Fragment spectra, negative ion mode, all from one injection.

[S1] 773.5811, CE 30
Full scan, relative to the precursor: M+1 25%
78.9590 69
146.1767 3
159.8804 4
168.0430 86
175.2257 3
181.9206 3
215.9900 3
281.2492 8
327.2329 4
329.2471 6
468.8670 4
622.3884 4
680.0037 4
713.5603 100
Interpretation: [M+HCOO]- of SM 36:2;O2, C41H81N2O6P (rule-based lipid annotation). RT 16.9 min.
Peak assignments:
78.9590 O3P-
168.0430 C4H11NO4P-
281.2492 C18H33O2-
713.5603 C40H78N2O6P-

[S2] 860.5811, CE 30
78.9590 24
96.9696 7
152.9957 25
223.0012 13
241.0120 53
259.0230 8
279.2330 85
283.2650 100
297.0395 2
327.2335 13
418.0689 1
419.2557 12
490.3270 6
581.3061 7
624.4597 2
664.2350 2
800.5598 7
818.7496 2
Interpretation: The ion is C49H83NO9P-. Another ion of the same compound would help confirm this. Confidence 0.91. RT 16.9 min.
Peak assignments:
78.9590 O3P-
96.9696 H2O4P-
152.9957 C3H6O5P-
223.0012 C6H8O7P-
241.0120 C6H10O8P-
259.0230 C6H12O9P-
279.2330 C18H31O2-
283.2650 C18H35O2-
327.2335 C22H31O2-
419.2557 C21H40O6P-
800.5598 C47H79NO7P-

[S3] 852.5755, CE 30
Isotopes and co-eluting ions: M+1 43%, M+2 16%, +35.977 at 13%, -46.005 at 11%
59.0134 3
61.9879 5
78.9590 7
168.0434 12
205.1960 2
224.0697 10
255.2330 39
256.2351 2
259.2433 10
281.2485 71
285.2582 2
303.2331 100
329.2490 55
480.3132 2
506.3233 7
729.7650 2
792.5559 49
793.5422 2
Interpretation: Fragments are those of a phosphatidylcholine. Mass fits PC 38:5, C46H82NO8P, as [M+HCOO]-. Only the total of carbons and double bonds is known. RT 17.0 min.
Peak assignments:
78.9590 O3P-
168.0434 C4H11NO4P-
224.0697 C7H15NO5P-
255.2330 C16H31O2-
259.2433 C19H31-
281.2485 C18H33O2-
303.2331 C20H31O2-
329.2490 C22H33O2-
792.5559 C45H79NO8P-

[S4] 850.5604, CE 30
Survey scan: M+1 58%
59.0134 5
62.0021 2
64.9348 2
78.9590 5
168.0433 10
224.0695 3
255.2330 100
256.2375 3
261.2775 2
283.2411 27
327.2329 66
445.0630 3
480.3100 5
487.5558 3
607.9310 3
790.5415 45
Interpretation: PC 16:0_22:6, C46H80NO8P, [M+HCOO]-; phosphatidylcholine by its class-specific fragments. Chain lengths come from the fragments; sn-positions and double-bond positions are open. RT 17.0 min.
Peak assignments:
59.0134 C2H3O2-
78.9590 O3P-
168.0433 C4H11NO4P-
255.2330 C16H31O2-
327.2329 C22H31O2-
480.3100 C23H47NO7P-
790.5415 C45H77NO8P-

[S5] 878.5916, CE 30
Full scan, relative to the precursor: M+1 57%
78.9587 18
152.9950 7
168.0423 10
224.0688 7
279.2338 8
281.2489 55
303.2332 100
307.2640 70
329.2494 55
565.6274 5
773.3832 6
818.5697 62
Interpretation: Level 3: PC 40:6 | C48H84NO8P | [M+HCOO]-. RT 17.0 min.
Peak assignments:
78.9587 O3P-
152.9950 C3H6O5P-
168.0423 C4H11NO4P-
224.0688 C7H15NO5P-
279.2338 C18H31O2-
281.2489 C18H33O2-
303.2332 C20H31O2-
307.2640 C20H35O2-
329.2494 C22H33O2-
818.5697 C47H81NO8P-

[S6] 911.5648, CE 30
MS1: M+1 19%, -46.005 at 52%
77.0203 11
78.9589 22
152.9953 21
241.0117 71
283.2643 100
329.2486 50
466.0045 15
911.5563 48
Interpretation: PI 18:0_22:5, C49H85O13P, [M-H]-; phosphatidylinositol by its class-specific fragments. RT 17.0 min.
Peak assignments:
78.9589 O3P-
152.9953 C3H6O5P-
241.0117 C6H10O8P-
283.2643 C18H35O2-
329.2486 C22H33O2-
911.5563 C49H84O13P- precursor

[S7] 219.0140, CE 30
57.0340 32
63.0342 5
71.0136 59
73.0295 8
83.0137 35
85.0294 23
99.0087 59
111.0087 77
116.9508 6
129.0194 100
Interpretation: The ion is C7H7O8-. Confidence 0.99. RT 17.0 min.
Peak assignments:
57.0340 C3H5O-
71.0136 C3H3O2-
73.0295 C3H5O2-
83.0137 C4H3O2-
85.0294 C4H5O2-
99.0087 C4H3O3-
111.0087 C5H3O3-
129.0194 C5H5O4-

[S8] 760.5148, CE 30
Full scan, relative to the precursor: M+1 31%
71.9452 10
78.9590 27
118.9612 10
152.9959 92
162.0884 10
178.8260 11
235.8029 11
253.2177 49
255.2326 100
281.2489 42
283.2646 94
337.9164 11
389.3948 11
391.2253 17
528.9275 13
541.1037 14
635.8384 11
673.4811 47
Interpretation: PS 34:1, C40H76NO10P, [M-H]-; phosphatidylserine by its class-specific fragments. Sum composition; the individual chains are not resolved. RT 17.1 min.
Peak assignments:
78.9590 O3P-
152.9959 C3H6O5P-
253.2177 C16H29O2-
255.2326 C16H31O2-
281.2489 C18H33O2-
283.2646 C18H35O2-
391.2253 C19H36O6P-
673.4811 C37H70O8P-

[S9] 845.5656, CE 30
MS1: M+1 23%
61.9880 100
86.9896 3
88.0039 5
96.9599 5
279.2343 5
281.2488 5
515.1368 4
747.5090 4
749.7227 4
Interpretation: Not annotated. RT 17.1 min.

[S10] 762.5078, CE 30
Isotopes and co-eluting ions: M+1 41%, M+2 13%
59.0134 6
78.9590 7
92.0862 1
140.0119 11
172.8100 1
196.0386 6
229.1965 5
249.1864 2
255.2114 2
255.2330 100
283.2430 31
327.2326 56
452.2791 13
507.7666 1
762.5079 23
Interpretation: [M-H]- of PE 16:0_22:6, C43H74NO8P (rule-based lipid annotation). RT 17.1 min.
Peak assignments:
59.0134 C2H3O2-
78.9590 O3P-
140.0119 C2H7NO4P-
196.0386 C5H11NO5P-
229.1965 C17H25-
255.2330 C16H31O2-
283.2430 C21H31-
327.2326 C22H31O2-
762.5079 C43H73NO8P- precursor

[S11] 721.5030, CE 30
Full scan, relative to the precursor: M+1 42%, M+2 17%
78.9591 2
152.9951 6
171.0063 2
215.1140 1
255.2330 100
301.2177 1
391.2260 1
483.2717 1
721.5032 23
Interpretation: Lipid: PG 16:0_16:0 (C38H75O10P, [M-H]-). RT 17.1 min.
Peak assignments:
152.9951 C3H6O5P-
255.2330 C16H31O2-
721.5032 C38H74O10P- precursor

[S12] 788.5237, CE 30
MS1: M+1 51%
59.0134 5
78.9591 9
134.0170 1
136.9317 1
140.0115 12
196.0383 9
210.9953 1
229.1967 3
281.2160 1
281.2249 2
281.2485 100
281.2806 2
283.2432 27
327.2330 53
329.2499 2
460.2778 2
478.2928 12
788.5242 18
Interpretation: Fragments are those of a phosphatidylethanolamine. Mass fits PE 18:1_22:6, C45H76NO8P, as [M-H]-. RT 17.1 min.
Peak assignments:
59.0134 C2H3O2-
78.9591 O3P-
140.0115 C2H7NO4P-
196.0383 C5H11NO5P-
281.2485 C18H33O2-
283.2432 C21H31-
327.2330 C22H31O2-
478.2928 C23H45NO7P-
788.5242 C45H75NO8P- precursor

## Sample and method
MS platform: Thermo Q Exactive Orbitrap
Method: negative mode
Run type: pooled QC
Sample: treatment: Control Diet; material: Heart; genotype: WT; sample source: Heart
Data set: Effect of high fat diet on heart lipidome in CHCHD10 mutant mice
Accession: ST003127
